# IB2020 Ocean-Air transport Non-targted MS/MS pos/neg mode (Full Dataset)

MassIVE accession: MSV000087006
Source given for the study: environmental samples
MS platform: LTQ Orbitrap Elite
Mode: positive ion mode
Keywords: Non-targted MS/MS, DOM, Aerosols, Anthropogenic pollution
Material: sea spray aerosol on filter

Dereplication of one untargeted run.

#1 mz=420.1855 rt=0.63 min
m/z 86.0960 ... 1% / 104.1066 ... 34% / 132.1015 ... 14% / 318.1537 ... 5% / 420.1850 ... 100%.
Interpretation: Level 4: C18H30NO10+.
Fragment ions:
- 420.1850 precursor
- 318.1537 C14H24NO7+ (loss of C4H6O3)

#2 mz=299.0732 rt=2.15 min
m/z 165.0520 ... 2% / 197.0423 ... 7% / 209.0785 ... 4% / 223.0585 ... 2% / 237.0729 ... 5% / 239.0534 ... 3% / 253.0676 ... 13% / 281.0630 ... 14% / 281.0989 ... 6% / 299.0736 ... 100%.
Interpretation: Ion C11H16NaO8+, likely [M+Na]+ of C11H16O8; structure open.
Fragment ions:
- 299.0736 precursor
- 281.0630 C11H14NaO7+ (loss of H2O)
- 253.0676 C10H14NaO6+ (loss of CH2O2)
- 239.0534 C11H11O6+ (loss of H5NaO2)
- 237.0729 C10H14NaO5+ (loss of CH2O3)
- 223.0585 C11H11O5+ (loss of H5NaO3)
- 209.0785 C9H14NaO4+ (loss of C2H2O4)
- 197.0423 C7H10NaO5+ (loss of C4H6O3)
- 165.0520 C7H10NaO3+ (loss of C4H6O5)

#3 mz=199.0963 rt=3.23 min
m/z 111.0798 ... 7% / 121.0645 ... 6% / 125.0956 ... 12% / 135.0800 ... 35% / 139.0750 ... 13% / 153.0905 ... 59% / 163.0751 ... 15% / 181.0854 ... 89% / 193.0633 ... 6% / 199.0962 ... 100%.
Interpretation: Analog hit: Terrein | CC=CC1=CC(=O)C(O)C1O | [M+H]+ | delta +44.0262 | +C2H4O. 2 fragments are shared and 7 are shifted. That gives C10H14O4 ([M+H]+). The formula is firmer than the structure.
Fragment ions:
- 199.0962 precursor
- 181.0854 C10H13O3+ (loss of H2O)
- 163.0751 C10H11O2+ (loss of 2 H2O)
- 153.0905 C9H13O2+ (loss of CH2O2)
- 139.0750 C8H11O2+ (loss of C2H4O2)
- 135.0800 C9H11O+ (loss of CH2O2 + H2O)
- 125.0956 C8H13O+ (loss of C2H2O3)

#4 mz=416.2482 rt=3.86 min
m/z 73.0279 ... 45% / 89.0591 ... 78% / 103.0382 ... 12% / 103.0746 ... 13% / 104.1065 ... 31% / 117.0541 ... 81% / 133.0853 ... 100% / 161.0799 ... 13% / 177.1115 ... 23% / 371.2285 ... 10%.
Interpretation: The ion is C17H38NO10+.
Fragment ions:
- 177.1115 C8H17O4+
- 161.0799 C7H13O4+
- 133.0853 C6H13O3+
- 117.0541 C5H9O3+
- 103.0746 C5H11O2+
- 103.0382 C4H7O3+
- 89.0591 C4H9O2+
- 73.0279 C3H5O2+

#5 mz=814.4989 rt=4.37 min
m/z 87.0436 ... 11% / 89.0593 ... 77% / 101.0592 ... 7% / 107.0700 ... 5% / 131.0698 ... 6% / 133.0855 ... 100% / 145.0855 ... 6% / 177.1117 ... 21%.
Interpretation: Ion C35H76NO19+, likely [M+NH4]+ of C35H72O19; structure open.
Chance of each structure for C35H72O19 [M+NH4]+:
- 0.08 OCCOCCOCCOCCOCCOCCOCCOCCOCCOCCOCCOCCOCCOCCOCCOCCOCC(O)CO (in silico)
- 0.05 OCCOCCOCCOCCOCC(COCCOCCOCCO)(COCCOCCOCCOCCO)COCCOCCOCCOCCO
- 0.87 none of these
Fragment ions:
- 177.1117 C8H17O4+
- 145.0855 C7H13O3+
- 133.0855 C6H13O3+
- 131.0698 C6H11O3+
- 107.0700 C4H11O3+
- 101.0592 C5H9O2+
- 89.0593 C4H9O2+
- 87.0436 C4H7O2+

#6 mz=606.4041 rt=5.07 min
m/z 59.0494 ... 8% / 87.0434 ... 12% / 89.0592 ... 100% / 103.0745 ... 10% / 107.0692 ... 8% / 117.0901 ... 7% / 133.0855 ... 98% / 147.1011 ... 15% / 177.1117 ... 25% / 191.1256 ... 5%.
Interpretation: Ion C27H60NO13+, likely [M+NH4]+ of C27H56O13; structure open. Likely class: Organooxygen compounds.
Fragment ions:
- 177.1117 C8H17O4+
- 147.1011 C7H15O3+
- 133.0855 C6H13O3+
- 117.0901 C6H13O2+
- 107.0692 C4H11O3+
- 103.0745 C5H11O2+
- 89.0592 C4H9O2+
- 87.0434 C4H7O2+
- 59.0494 C3H7O+

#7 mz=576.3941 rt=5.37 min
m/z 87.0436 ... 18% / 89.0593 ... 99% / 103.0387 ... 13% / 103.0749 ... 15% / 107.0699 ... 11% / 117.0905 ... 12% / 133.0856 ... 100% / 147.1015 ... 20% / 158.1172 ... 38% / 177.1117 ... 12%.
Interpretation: The ion is C26H58NO12+.
Fragment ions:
- 177.1117 C8H17O4+
- 158.1172 C8H16NO2+
- 147.1015 C7H15O3+
- 133.0856 C6H13O3+
- 117.0905 C6H13O2+
- 107.0699 C4H11O3+
- 103.0749 C5H11O2+
- 103.0387 C4H7O3+
- 89.0593 C4H9O2+
- 87.0436 C4H7O2+

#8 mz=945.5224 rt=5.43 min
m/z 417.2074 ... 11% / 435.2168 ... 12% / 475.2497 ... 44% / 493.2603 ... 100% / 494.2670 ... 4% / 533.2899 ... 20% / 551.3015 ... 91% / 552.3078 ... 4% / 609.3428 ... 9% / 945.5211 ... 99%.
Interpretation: No annotation.

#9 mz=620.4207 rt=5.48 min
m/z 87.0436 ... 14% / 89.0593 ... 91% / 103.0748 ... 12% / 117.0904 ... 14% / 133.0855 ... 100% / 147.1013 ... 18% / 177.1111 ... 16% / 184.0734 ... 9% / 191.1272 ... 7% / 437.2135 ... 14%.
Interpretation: Ion C28H62NO13+, likely [M+NH4]+ of C28H58O13; structure open.
Fragment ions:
- 191.1272 C9H19O4+
- 177.1111 C8H17O4+
- 147.1013 C7H15O3+
- 133.0855 C6H13O3+
- 117.0904 C6H13O2+
- 103.0748 C5H11O2+
- 89.0593 C4H9O2+
- 87.0436 C4H7O2+

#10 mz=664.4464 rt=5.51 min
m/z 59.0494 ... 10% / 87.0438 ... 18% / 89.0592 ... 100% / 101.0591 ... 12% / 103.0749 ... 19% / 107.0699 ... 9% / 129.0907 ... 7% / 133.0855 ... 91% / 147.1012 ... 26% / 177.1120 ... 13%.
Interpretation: Ion C30H66NO14+, likely [M+NH4]+ of C30H62O14; structure open.
Fragment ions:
- 177.1120 C8H17O4+
- 147.1012 C7H15O3+
- 133.0855 C6H13O3+
- 129.0907 C7H13O2+
- 107.0699 C4H11O3+
- 103.0749 C5H11O2+
- 101.0591 C5H9O2+
- 89.0592 C4H9O2+
- 87.0438 C4H7O2+
- 59.0494 C3H7O+

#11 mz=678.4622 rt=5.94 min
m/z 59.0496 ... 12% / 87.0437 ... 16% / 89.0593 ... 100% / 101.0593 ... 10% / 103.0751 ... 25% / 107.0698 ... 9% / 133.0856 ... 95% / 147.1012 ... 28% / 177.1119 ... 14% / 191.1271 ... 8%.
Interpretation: Ion C31H68NO14+, likely [M+NH4]+ of C31H64O14; structure open.
Fragment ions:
- 191.1271 C9H19O4+
- 177.1119 C8H17O4+
- 147.1012 C7H15O3+
- 133.0856 C6H13O3+
- 107.0698 C4H11O3+
- 103.0751 C5H11O2+
- 101.0593 C5H9O2+
- 89.0593 C4H9O2+
- 87.0437 C4H7O2+
- 59.0496 C3H7O+

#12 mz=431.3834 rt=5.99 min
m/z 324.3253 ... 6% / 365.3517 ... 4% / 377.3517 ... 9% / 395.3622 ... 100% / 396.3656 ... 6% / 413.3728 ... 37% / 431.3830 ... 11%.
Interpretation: Ion C24H51N2O4+, likely [M+H]+ of C24H50N2O4; structure open.
Fragment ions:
- 431.3830 precursor
- 413.3728 C24H49N2O3+ (loss of H2O)
- 395.3622 C24H47N2O2+ (loss of 2 H2O)
- 377.3517 C24H45N2O+ (loss of 3 H2O)
- 324.3253 C21H42NO+ (loss of C3H9NO3)

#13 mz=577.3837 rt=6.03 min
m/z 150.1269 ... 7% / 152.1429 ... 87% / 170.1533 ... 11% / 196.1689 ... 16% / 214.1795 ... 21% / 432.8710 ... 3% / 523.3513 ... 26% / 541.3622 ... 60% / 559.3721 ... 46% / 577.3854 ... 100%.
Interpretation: Best ion formula, uncertain: C32H53N2O7+.
Fragment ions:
- 577.3854 precursor
- 559.3721 C32H51N2O6+ (loss of H2O)
- 541.3622 C32H49N2O5+ (loss of 2 H2O)
- 523.3513 C32H47N2O4+ (loss of 3 H2O)
- 214.1795 C12H24NO2+
- 196.1689 C12H22NO+
- 170.1533 C10H20NO+
- 152.1429 C10H18N+
- 150.1269 C10H16N+

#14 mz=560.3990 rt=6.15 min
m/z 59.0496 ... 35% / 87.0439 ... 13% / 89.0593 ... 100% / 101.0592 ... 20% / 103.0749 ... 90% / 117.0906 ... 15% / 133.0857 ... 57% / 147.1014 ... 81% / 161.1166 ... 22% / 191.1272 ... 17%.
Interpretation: Ion C26H58NO11+, likely [M+NH4]+ of C26H54O11; structure open.
Fragment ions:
- 191.1272 C9H19O4+
- 161.1166 C8H17O3+
- 147.1014 C7H15O3+
- 133.0857 C6H13O3+
- 117.0906 C6H13O2+
- 103.0749 C5H11O2+
- 101.0592 C5H9O2+
- 89.0593 C4H9O2+
- 87.0439 C4H7O2+
- 59.0496 C3H7O+

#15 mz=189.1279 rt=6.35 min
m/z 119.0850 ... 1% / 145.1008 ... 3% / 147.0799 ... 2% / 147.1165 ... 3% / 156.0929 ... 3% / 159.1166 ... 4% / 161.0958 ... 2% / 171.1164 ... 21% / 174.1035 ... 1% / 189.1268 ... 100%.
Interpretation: The ion is C13H17O+.
Fragment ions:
- 189.1268 precursor
- 171.1164 C13H15+ (loss of H2O)
- 161.0958 C11H13O+ (loss of C2H4)
- 159.1166 C12H15+ (loss of CH2O)
- 156.0929 C12H12+•
- 147.1165 C11H15+ (loss of C2H2O)
- 147.0799 C10H11O+ (loss of C3H6)
- 145.1008 C11H13+ (loss of C2H4O)
- 119.0850 C9H11+ (loss of C4H6O)

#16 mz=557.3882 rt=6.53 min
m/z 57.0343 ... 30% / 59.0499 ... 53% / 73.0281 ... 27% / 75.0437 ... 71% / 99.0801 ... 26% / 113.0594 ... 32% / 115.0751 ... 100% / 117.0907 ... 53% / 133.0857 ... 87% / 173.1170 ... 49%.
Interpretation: The ion is C27H57O11+.
Fragment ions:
- 173.1170 C9H17O3+
- 133.0857 C6H13O3+
- 117.0907 C6H13O2+
- 115.0751 C6H11O2+
- 113.0594 C6H9O2+
- 99.0801 C6H11O+
- 75.0437 C3H7O2+
- 73.0281 C3H5O2+
- 59.0499 C3H7O+
- 57.0343 C3H5O+

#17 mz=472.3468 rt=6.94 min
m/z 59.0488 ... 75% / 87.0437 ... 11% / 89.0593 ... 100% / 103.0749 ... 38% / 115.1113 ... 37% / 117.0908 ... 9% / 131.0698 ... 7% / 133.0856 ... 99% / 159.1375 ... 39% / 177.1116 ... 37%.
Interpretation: Ion C22H50NO9+, likely [M+NH4]+ of C22H46O9; structure open. Likely class: Organooxygen compounds.
Fragment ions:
- 177.1116 C8H17O4+
- 159.1375 C9H19O2+
- 133.0856 C6H13O3+
- 131.0698 C6H11O3+
- 117.0908 C6H13O2+
- 115.1113 C7H15O+
- 103.0749 C5H11O2+
- 89.0593 C4H9O2+
- 87.0437 C4H7O2+
- 59.0488 C3H7O+

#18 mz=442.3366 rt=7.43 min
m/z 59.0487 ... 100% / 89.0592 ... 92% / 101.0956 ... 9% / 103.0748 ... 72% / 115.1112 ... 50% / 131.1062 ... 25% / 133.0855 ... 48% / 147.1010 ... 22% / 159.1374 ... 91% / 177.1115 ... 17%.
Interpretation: Ion C21H48NO8+, likely [M+NH4]+ of C21H44O8; structure open. Likely class: Organooxygen compounds.
Fragment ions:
- 177.1115 C8H17O4+
- 159.1374 C9H19O2+
- 147.1010 C7H15O3+
- 133.0855 C6H13O3+
- 131.1062 C7H15O2+
- 115.1112 C7H15O+
- 103.0748 C5H11O2+
- 101.0956 C6H13O+
- 89.0592 C4H9O2+
- 59.0487 C3H7O+

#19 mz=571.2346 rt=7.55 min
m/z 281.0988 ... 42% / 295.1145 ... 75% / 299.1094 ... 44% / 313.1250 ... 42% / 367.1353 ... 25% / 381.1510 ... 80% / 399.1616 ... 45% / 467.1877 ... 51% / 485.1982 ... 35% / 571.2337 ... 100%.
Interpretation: Ion C25H40NaO13+, likely [M+Na]+ of C25H40O13; structure open.
Chance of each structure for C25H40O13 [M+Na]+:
- 0.11 COC(=O)CC(C)OC(=O)CC(C)OC(=O)CC(C)OC(=O)CC(C)OC(=O)CC(C)OC(=O)CC(C)O (in silico)
- 0.06 CCC(O)C(=O)OC(CC)C(=O)OC(CC)C(=O)OC(CC)C(=O)OC(CC)C(=O)OC(CC)C(=O)OC
- 0.83 none of these
Fragment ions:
- 571.2337 precursor
- 485.1982 C21H34NaO11+ (loss of C4H6O2)
- 467.1877 C21H32NaO10+ (loss of C4H8O3)
- 399.1616 C17H28NaO9+ (loss of C8H12O4)
- 381.1510 C17H26NaO8+ (loss of C8H14O5)
- 367.1353 C16H24NaO8+
- 313.1250 C13H22NaO7+
- 299.1094 C12H20NaO7+
- 295.1145 C13H20NaO6+
- 281.0988 C12H18NaO6+

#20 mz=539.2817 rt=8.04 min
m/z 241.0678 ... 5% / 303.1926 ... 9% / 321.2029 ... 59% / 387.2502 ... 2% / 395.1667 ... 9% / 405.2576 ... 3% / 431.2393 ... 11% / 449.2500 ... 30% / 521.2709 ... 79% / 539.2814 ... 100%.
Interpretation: Ion C26H44NaO10+, likely [M+Na]+ of C26H44O10; structure open.
Fragment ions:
- 539.2814 precursor
- 521.2709 C26H42NaO9+ (loss of H2O)
- 449.2500 C23H38NaO7+ (loss of C3H6O3)
- 431.2393 C23H36NaO6+ (loss of C3H8O4)
- 395.1667 C18H28NaO8+ (loss of C8H16O2)
- 321.2029 C17H30NaO4+
- 303.1926 C17H28NaO3+
- 241.0678 C9H14NaO6+
